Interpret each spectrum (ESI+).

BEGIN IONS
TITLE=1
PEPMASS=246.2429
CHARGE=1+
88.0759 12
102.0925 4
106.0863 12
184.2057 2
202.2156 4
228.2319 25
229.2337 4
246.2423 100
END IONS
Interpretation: Composition C14H32NO2+; not identified further. Likely class: Fatty Acyls. RT 297 s.
Peak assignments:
- 184.2057: C12H26N+ (loss of C2H6O2)
- 202.2156: C12H28NO+ (loss of C2H4O)
- 228.2319: C14H30NO+ (loss of H2O)
- 246.2423: C14H32NO2+ precursor

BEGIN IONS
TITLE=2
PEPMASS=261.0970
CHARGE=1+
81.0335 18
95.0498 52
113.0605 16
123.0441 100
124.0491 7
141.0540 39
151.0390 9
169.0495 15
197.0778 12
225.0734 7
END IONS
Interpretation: C11H17O7+; most likely C11H16O7 as [M+H]+. No structure assigned. RT 123 s.
Peak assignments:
- 81.0335: C5H5O+
- 95.0498: C6H7O+
- 113.0605: C6H9O2+
- 123.0441: C7H7O2+
- 141.0540: C7H9O3+
- 151.0390: C8H7O3+
- 169.0495: C8H9O4+ (loss of C3H8O3)

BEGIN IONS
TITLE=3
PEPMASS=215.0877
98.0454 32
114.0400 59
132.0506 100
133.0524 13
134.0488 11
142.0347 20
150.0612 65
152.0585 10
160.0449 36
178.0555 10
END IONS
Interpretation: Unknown. RT 62 s.

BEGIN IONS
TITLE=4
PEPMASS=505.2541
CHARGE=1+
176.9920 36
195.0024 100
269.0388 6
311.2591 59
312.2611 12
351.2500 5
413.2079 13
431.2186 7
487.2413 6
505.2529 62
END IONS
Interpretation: Lipid LPG 16:1 (C22H43O9P, [M+Na]+); chains and positions are not fixed. RT 435 s.
Peak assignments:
- 176.9920: C3H7NaO5P+
- 195.0024: C3H9NaO6P+
- 311.2591: C19H35O3+
- 351.2500: C19H36NaO4+
- 487.2413: C22H41NaO8P+ (loss of H2O)
- 505.2529: C22H43NaO9P+ precursor

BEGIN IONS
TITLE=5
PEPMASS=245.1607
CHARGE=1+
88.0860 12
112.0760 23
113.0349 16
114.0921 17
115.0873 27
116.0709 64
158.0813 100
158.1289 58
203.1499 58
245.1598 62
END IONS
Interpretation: Tentative composition C10H21N4O3+. Likely class: Carboxylic acids and derivatives. RT 58 s.
Peak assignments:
- 88.0860: C3H10N3+
- 112.0760: C6H10NO+
- 113.0349: C4H5N2O2+
- 114.0921: C6H12NO+
- 115.0873: C5H11N2O+
- 116.0709: C5H10NO2+
- 158.0813: C7H12NO3+ (loss of C3H9N3)
- 158.1289: C7H16N3O+ (loss of C3H5NO2)
- 203.1499: C8H19N4O2+ (loss of C2H2O)
- 245.1598: C10H21N4O3+ precursor

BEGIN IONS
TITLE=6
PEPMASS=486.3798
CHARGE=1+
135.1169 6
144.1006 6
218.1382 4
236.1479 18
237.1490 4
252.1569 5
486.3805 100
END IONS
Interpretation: LDGTS 17:1, C27H51NO6, [M+H]+; lyso-DGTS or lyso-DGTA betaine lipid by its class-specific fragments. The chain is known only by its carbons and double bonds. RT 382 s.
Peak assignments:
- 135.1169: C10H15+
- 218.1382: C10H20NO4+
- 236.1479: C10H22NO5+
- 486.3805: C27H52NO6+ precursor

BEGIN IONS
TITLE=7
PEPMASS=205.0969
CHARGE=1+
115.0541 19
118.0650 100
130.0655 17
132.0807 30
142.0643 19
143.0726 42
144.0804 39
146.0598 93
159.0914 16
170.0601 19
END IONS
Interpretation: Neutral formula C11H12N2O2 ([M+H]+); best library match Tryptophan, SMILES NC(Cc1c[nH]c2ccccc12)C(=O)O. Stereochemistry is not determined. (Organoheterocyclic compounds / Indoles and derivatives). RT 189 s.
Peak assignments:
- 115.0541: C9H7+ (loss of C2H6N2O2)
- 118.0650: C8H8N+ (loss of C3H5NO2)
- 130.0655: C9H8N+ indolylmethyl (quinolinium)
- 132.0807: C9H10N+ (loss of C2H3NO2)
- 142.0643: C10H8N+ (loss of CH5NO2)
- 143.0726: C10H9N+•
- 144.0804: C10H10N+ (loss of CH3NO2)
- 146.0598: C9H8NO+ (loss of C2H5NO)
- 159.0914: C10H11N2+ tryptophan immonium
- 170.0601: C11H8NO+ (loss of H2O + NH3)

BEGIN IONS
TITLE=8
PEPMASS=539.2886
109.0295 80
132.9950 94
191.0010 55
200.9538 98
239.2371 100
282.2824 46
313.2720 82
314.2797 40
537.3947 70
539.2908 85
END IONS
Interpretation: Unassigned. RT 438 s.

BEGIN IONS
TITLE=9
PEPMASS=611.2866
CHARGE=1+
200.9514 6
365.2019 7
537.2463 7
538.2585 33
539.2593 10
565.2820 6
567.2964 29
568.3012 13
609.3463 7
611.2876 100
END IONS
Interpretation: C35H39N4O6+; most likely C35H38N4O6 as [M+H]+. No structure assigned. Likely class: Tetrapyrroles and derivatives. RT 421 s.
Peak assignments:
- 365.2019: C26H25N2+
- 538.2585: C34H36NO5+ (loss of CH3N3O)
- 565.2820: C34H37N4O4+ (loss of CH2O2)
- 567.2964: C34H39N4O4+ (loss of CO2)
- 611.2876: C35H39N4O6+ precursor

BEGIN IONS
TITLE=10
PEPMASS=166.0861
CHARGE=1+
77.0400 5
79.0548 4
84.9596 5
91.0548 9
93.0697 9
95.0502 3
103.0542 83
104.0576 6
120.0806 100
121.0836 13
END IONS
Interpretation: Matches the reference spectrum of Phenylalanine. Formula C9H11NO2, ion [M+H]+, structure NC(Cc1ccccc1)C(=O)O. Class: Organic acids and derivatives / Carboxylic acids and derivatives. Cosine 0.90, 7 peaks. RT 95 s.
Peak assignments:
- 79.0548: C6H7+ (loss of C3H5NO2)
- 91.0548: C7H7+ benzyl/tropylium
- 93.0697: C7H9+ (loss of C2H3NO2)
- 103.0542: C8H7+ (loss of CH5NO2)
- 120.0806: C8H10N+ phenylalanine immonium

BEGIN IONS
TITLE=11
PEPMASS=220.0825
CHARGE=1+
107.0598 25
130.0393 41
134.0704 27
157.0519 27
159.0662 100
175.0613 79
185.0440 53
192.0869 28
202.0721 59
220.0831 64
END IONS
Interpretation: [M+H]+ of C9H9N5O2; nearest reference CCC(=O)c1cnc2[nH]c(N)nc(=O)c2n1, or a close isomer. RT 221 s.
Peak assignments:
- 107.0598: C6H7N2+
- 130.0393: C7H4N3+ (loss of C2H6N2O2)
- 134.0704: C7H8N3+ (loss of C2H2N2O2)
- 159.0662: C8H7N4+ (loss of CH3NO2)
- 175.0613: C8H7N4O+ (loss of CH3NO)
- 192.0869: C8H10N5O+ (loss of CO)
- 202.0721: C9H8N5O+ (loss of H2O)
- 220.0831: C9H10N5O2+ precursor

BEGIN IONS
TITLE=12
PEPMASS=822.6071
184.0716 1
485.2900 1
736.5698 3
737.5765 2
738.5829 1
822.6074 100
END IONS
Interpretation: Unassigned. RT 495 s.

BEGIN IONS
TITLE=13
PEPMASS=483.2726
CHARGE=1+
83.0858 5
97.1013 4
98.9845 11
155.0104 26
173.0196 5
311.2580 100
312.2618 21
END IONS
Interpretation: C22H44O9P+; most likely C22H43O9P as [M+H]+. No structure assigned. Likely class: Glycerophospholipids. RT 436 s.
Peak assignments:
- 83.0858: C6H11+
- 97.1013: C7H13+
- 98.9845: H4O4P+
- 155.0104: C3H8O5P+
- 311.2580: C19H35O3+

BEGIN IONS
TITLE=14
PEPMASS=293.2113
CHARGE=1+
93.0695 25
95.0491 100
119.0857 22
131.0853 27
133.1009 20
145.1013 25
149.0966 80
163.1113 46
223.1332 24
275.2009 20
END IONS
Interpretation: Composition C18H29O3+; not identified further. RT 355 s.
Peak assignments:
- 93.0695: C7H9+
- 95.0491: C6H7O+
- 119.0857: C9H11+
- 131.0853: C10H11+
- 133.1009: C10H13+
- 145.1013: C11H13+
- 149.0966: C10H13O+
- 163.1113: C11H15O+
- 223.1332: C13H19O3+ (loss of C5H10)
- 275.2009: C18H27O2+ (loss of H2O)

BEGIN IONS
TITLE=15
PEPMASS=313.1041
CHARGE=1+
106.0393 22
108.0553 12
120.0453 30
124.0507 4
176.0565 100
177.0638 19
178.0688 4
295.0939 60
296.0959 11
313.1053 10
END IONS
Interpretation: C14H12N6O3, seen as [M+H]+. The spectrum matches Pteroic acid, c1(=O)nc(N)[nH]c2ncc(CNc3ccc(C(=O)O)cc3)nc12 (MSI level 2). Compound class: Organoheterocyclic compounds / Pteridines and derivatives. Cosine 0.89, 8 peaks. RT 225 s.
Peak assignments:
- 106.0393: C5H4N3+
- 108.0553: C5H6N3+
- 176.0565: C7H6N5O+
- 177.0638: C7H7N5O+•
- 295.0939: C14H11N6O2+ (loss of H2O)
- 313.1053: C14H13N6O3+ precursor

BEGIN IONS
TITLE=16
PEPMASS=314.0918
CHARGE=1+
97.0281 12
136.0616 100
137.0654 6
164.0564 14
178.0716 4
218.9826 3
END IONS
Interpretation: C11H15N5O4S, seen as [M+H]+. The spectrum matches 5'-Deoxy-5'-(methylsulfinyl)adenosine, CS(=O)CC1OC(n2cnc3c(N)ncnc32)C(O)C1O (MSI level 2). Belongs to 5'-deoxyribonucleosides. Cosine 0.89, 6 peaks. RT 67 s.
Peak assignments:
- 97.0281: C5H5O2+
- 136.0616: C5H6N5+ protonated adenine
- 164.0564: C6H6N5O+
- 178.0716: C7H8N5O+

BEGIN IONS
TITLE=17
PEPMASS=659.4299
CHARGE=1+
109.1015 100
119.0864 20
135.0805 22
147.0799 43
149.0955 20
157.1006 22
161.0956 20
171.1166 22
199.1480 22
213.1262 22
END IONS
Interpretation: Level 3: C42H58O6 | [M+H]+ | Fucoxanthin or isomer | CC(=O)OC1CC(C)(C)C(=C=CC(C)=CC=CC(C)=CC=CC=C(C)C=CC=C(C)C(=O)CC23OC2(C)CC(O)CC3(C)C)C(C)(O)C1. Belongs to Prenol lipids. RT 504 s.
Peak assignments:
- 109.1015: C8H13+
- 119.0864: C9H11+
- 135.0805: C9H11O+
- 147.0799: C10H11O+
- 149.0955: C10H13O+
- 157.1006: C12H13+
- 161.0956: C11H13O+
- 171.1166: C13H15+
- 199.1480: C15H19+
- 213.1262: C15H17O+

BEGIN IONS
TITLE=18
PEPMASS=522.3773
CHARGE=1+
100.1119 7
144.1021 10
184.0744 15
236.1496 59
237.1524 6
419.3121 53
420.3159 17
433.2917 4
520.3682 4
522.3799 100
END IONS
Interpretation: [M+H]+ of LDGTS 20:4, C30H51NO6 (rule-based lipid annotation). RT 401 s.
Peak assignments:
- 100.1119: C6H14N+
- 144.1021: C7H14NO2+
- 236.1496: C10H22NO5+
- 522.3799: C30H52NO6+ precursor

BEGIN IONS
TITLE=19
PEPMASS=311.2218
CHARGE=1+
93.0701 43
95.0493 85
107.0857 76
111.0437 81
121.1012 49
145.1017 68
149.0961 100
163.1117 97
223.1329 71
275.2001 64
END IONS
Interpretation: Composition C18H31O4+; not identified further. RT 355 s.
Peak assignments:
- 93.0701: C7H9+
- 95.0493: C6H7O+
- 107.0857: C8H11+
- 111.0437: C6H7O2+
- 121.1012: C9H13+
- 145.1017: C11H13+
- 149.0961: C10H13O+
- 163.1117: C11H15O+
- 223.1329: C13H19O3+ (loss of C5H12O)
- 275.2001: C18H27O2+ (loss of 2 H2O)

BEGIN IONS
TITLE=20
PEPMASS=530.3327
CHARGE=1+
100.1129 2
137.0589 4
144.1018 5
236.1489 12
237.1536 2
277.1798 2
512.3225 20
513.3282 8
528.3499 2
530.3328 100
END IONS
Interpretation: Formula only (level 4): C27H47NO9, [M+H]+. RT 293 s.
Peak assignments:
- 100.1129: C6H14N+
- 137.0589: C8H9O2+
- 144.1018: C7H14NO2+
- 236.1489: C10H22NO5+
- 277.1798: C17H25O3+
- 512.3225: C27H46NO8+ (loss of H2O)
- 530.3328: C27H48NO9+ precursor

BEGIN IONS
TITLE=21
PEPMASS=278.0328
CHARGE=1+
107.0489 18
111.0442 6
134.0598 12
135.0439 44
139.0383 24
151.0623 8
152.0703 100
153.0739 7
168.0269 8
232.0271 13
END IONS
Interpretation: C9H12NO7S+; most likely C9H11NO7S as [M+H]+. No structure assigned. Likely class: Carboxylic acids and derivatives. RT 66 s.
Structure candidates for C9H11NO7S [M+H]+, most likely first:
- 0.50 DOPA sulfate, NC(Cc1ccc(O)c(OS(=O)(=O)O)c1)C(=O)O
- 0.50 not listed
Peak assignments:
- 107.0489: C7H7O+
- 111.0442: C6H7O2+
- 134.0598: C8H8NO+
- 135.0439: C8H7O2+
- 139.0383: C7H7O3+
- 152.0703: C8H10NO2+
- 232.0271: C8H10NO5S+ (loss of CH2O2)

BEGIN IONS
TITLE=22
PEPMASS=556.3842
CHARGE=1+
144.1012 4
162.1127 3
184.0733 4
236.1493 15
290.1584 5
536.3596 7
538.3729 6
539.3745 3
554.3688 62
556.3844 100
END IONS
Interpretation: C30H54NO8+ fits the precursor and fragments; [M+H]+ of C30H53NO8. Structure not assigned. RT 327 s.
Peak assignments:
- 144.1012: C7H14NO2+
- 162.1127: C7H16NO3+
- 236.1493: C10H22NO5+
- 290.1584: C13H24NO6+
- 538.3729: C30H52NO7+ (loss of H2O)
- 556.3844: C30H54NO8+ precursor

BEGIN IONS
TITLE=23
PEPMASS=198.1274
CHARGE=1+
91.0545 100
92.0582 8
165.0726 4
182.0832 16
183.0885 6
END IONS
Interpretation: Composition C14H16N+; not identified further. RT 250 s.
Peak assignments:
- 91.0545: C7H7+

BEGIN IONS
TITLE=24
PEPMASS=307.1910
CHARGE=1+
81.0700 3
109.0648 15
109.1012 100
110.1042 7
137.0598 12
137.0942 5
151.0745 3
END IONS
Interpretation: Composition C18H27O4+; not identified further. RT 305 s.
Peak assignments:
- 109.0648: C7H9O+
- 109.1012: C8H13+
- 137.0598: C8H9O2+

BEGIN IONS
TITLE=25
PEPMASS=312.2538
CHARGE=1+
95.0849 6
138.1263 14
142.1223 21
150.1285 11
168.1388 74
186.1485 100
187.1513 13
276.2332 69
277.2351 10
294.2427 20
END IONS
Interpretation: C18H34NO3+; most likely C18H33NO3 as [M+H]+. No structure assigned. RT 261 s.
Peak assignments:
- 95.0849: C7H11+
- 142.1223: C8H16NO+
- 150.1285: C10H16N+
- 168.1388: C10H18NO+
- 186.1485: C10H20NO2+
- 276.2332: C18H30NO+ (loss of 2 H2O)
- 294.2427: C18H32NO2+ (loss of H2O)

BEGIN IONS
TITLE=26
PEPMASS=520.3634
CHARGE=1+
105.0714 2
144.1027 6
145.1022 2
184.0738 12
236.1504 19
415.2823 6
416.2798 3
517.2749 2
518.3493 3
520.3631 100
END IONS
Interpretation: Level 3: LDGTS 20:5 | C30H49NO6 | [M+H]+. RT 366 s.
Peak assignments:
- 144.1027: C7H14NO2+
- 415.2823: C26H39O4+
- 416.2798: C25H38NO4+
- 520.3631: C30H50NO6+ precursor

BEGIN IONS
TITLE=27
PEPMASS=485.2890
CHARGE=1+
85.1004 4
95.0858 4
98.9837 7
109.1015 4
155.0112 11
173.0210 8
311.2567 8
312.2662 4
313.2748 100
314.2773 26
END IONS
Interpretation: Lipid LPG 16:0 (C22H45O9P, [M+H]+), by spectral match. The spectrum gives chain length, not branching or attachment site. (lysophosphatidylglycerol). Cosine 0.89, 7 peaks. RT 451 s.
Peak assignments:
- 109.1015: C8H13+
- 155.0112: C3H8O5P+
- 173.0210: C3H10O6P+
- 313.2748: C19H37O3+

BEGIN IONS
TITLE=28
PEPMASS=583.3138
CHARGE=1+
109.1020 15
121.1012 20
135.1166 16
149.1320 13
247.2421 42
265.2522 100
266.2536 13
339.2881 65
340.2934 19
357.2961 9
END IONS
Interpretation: C27H51O11S+; most likely C27H50O11S as [M+H]+. No structure assigned. Likely class: Glycerolipids. RT 454 s.
Peak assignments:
- 109.1020: C8H13+
- 121.1012: C9H13+
- 135.1166: C10H15+
- 149.1320: C11H17+
- 247.2421: C18H31+
- 265.2522: C18H33O+
- 339.2881: C21H39O3+

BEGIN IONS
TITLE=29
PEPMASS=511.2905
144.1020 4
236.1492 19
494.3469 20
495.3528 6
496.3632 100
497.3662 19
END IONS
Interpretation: Unassigned. RT 330 s.

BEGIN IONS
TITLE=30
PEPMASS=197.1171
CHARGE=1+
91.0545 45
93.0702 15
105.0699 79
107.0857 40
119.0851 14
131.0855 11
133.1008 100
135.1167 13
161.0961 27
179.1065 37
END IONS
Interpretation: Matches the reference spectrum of Loliolide. Formula C11H16O3, ion [M+H]+, structure CC1(C)CC(O)CC2(C)OC(=O)C=C12. A positional isomer or stereoisomer could give the same spectrum. Belongs to Organoheterocyclic compounds / Benzofurans. RT 269 s.
Peak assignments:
- 91.0545: C7H7+
- 93.0702: C7H9+
- 105.0699: C8H9+ (loss of C3H8O3)
- 107.0857: C8H11+ (loss of C3H6O3)
- 119.0851: C9H11+ (loss of C2H6O3)
- 131.0855: C10H11+ (loss of CH6O3)
- 133.1008: C10H13+ (loss of CH2O2 + H2O)
- 135.1167: C10H15+ (loss of CH2O3)
- 161.0961: C11H13O+ (loss of 2 H2O)
- 179.1065: C11H15O2+ (loss of H2O)

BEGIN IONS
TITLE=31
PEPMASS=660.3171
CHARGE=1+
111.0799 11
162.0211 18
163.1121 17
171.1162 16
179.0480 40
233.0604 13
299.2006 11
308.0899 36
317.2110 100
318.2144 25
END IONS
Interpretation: C30H50N3O11S+; most likely C30H49N3O11S as [M+H]+. No structure assigned. Likely class: Carboxylic acids and derivatives. RT 290 s.
Peak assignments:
- 111.0799: C7H11O+
- 163.1121: C11H15O+
- 171.1162: C13H15+
- 179.0480: C5H11N2O3S+
- 299.2006: C20H27O2+
- 308.0899: C10H18N3O6S+
- 317.2110: C20H29O3+

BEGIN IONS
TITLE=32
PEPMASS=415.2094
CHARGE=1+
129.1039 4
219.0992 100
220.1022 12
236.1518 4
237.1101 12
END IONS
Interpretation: Composition C22H32NaO6+; not identified further. Likely class: Pyrans. RT 270 s.
Peak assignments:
- 219.0992: C11H16NaO3+
- 237.1101: C11H18NaO4+

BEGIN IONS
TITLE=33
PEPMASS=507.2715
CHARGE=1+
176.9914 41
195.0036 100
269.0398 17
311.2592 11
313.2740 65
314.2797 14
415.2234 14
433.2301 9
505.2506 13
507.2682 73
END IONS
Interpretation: Lipid LPG 16:0 (C22H45O9P, [M+Na]+); chains and positions are not fixed. RT 450 s.
Peak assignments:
- 176.9914: C3H7NaO5P+
- 195.0036: C3H9NaO6P+
- 269.0398: C6H15NaO8P+
- 311.2592: C19H35O3+
- 313.2740: C19H37O3+
- 507.2682: C22H45NaO9P+ precursor

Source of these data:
Organism: Sargassum
Instrument: maXis
Preparation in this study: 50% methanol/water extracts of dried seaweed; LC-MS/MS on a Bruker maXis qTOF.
Sample metadata: extract: 50% methanol/water; material: seaweed thallus
Study: Macroalgae samples from Kona, HI
